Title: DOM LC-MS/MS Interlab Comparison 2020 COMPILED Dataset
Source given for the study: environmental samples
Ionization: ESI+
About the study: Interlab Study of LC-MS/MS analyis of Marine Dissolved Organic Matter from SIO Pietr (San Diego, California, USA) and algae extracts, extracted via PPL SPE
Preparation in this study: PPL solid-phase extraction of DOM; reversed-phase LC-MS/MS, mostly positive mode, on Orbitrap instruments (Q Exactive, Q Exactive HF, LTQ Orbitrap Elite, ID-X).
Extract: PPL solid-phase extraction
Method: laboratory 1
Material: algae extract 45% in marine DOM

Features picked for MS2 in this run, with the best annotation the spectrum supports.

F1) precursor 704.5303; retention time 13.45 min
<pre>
peak 81.070 4.87 "C6H9+",
peak 83.086 3.01,
peak 95.086 6.74 "C7H11+",
peak 97.101 3.10,
peak 109.101 2.27,
peak 111.117 4.10 "C8H15+",
peak 244.227 9.77 "C14H30NO2+",
peak 254.285 3.81,
peak 266.284 23.10 "C18H36N+",
peak 284.295 26.71 "C18H38NO+",
peak 318.157 2.96,
peak 318.191 2.22,
peak 492.478 6.63 "C32H62NO2+",
peak 510.488 100.00 "C32H64NO3+",
peak 528.499 21.61 "C32H66NO4+"
</pre>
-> Ion C38H74NO10+, likely [M+H]+ of C38H73NO10; structure open. Likely class: Sphingolipids.
Chance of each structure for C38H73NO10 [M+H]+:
Alpha-Galactouronosylceramide II, CCCCCCCCCCCCCCCC(O)C(COC1OC(C(=O)O)C(O)C(O)C1O)NC(=O)C(O)CCCCCCCCCCCC: 61%
something else: 39%

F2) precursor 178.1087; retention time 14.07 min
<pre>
peak 93.045 2.03,
peak 95.060 30.98 "C5H7N2+",
peak 96.056 19.71 "C4H6N3+",
peak 98.072 2.17,
peak 109.076 2.30,
peak 110.071 19.17 "C5H8N3+",
peak 112.087 2.46,
peak 119.061 2.34,
peak 120.056 16.83 "C6H6N3+",
peak 121.064 4.99,
peak 122.071 4.40 "C6H8N3+",
peak 124.087 5.45 "C6H10N3+",
peak 134.071 2.54,
peak 135.067 2.63,
peak 136.087 20.06 "C7H10N3+",
peak 137.082 100.00 "C6H9N4+",
peak 138.090 2.81,
peak 149.082 4.02 "C7H9N4+",
peak 151.098 5.22 "C7H11N4+",
peak 154.098 2.20,
peak 161.082 89.84 "C8H9N4+",
peak 178.109 57.23 "C8H12N5+ precursor"
</pre>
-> The ion is C8H12N5+.

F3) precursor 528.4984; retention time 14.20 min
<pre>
peak 81.070 10.41 "C6H9+",
peak 83.086 4.64 "C6H11+",
peak 95.086 12.82 "C7H11+",
peak 97.101 5.61 "C7H13+",
peak 109.101 6.23 "C8H13+",
peak 123.117 2.01,
peak 244.228 14.27 "C14H30NO2+",
peak 254.285 8.58 "C17H36N+",
peak 266.284 38.23 "C18H36N+",
peak 284.266 3.48,
peak 284.295 33.40 "C18H38NO+",
peak 302.304 2.34,
peak 318.056 2.50,
peak 318.097 2.81,
peak 318.173 2.51,
peak 462.471 2.72,
peak 492.476 9.66 "C32H62NO2+",
peak 510.488 100.00 "C32H64NO3+"
</pre>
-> Ion C32H66NO4+, likely [M+H]+ of C32H65NO4; structure open. Likely class: Sphingolipids.

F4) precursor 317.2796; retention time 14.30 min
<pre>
peak 88.039 12.38 "C3H6NO2+",
peak 88.076 9.01 "C4H10NO+",
peak 102.091 8.00 "C5H12NO+",
peak 106.087 2.13,
peak 210.127 2.10,
peak 221.899 2.46,
peak 221.920 2.18,
peak 230.248 14.93 "C14H32NO+",
peak 256.263 100.00 "C16H34NO+",
peak 317.280 74.90 "C17H37N2O3+ precursor"
</pre>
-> The ion is C17H37N2O3+.
Chance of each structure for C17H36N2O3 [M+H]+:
CCCCCCCCCCCCN(CCO)CCOC(N)=O (in silico): 11%
something else: 89%

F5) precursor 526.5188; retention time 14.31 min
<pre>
peak 81.070 2.59,
peak 88.076 9.71 "C4H10NO+",
peak 89.060 3.31,
peak 102.091 4.47 "C5H12NO+",
peak 153.903 2.32,
peak 270.279 66.85 "C17H36NO+",
peak 283.263 77.05 "C18H35O2+",
peak 288.291 3.57,
peak 329.743 2.39,
peak 418.842 2.26,
peak 526.520 100.00 "C33H68NO3+ precursor"
</pre>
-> Best ion formula, uncertain: C33H68NO3+.

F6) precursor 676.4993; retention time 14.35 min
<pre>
peak 81.070 5.24 "C6H9+",
peak 83.086 3.46,
peak 95.086 6.69 "C7H11+",
peak 97.101 3.82,
peak 109.101 3.98,
peak 216.196 12.65 "C12H26NO2+",
peak 254.284 3.91,
peak 266.285 26.32 "C18H36N+",
peak 284.295 23.71 "C18H38NO+",
peak 302.305 2.20,
peak 464.447 6.97 "C30H58NO2+",
peak 482.457 100.00 "C30H60NO3+",
peak 500.468 21.51 "C30H62NO4+",
peak 658.490 2.27
</pre>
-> Ion C36H70NO10+, likely [M+H]+ of C36H69NO10; structure open.
Chance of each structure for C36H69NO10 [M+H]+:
CCCCCCCCCCCCCCCC(O)C(COC1OC(C(=O)O)C(O)C(O)C1O)NC(=O)C(O)CCCCCCCCCC (in silico): 19%
something else: 81%
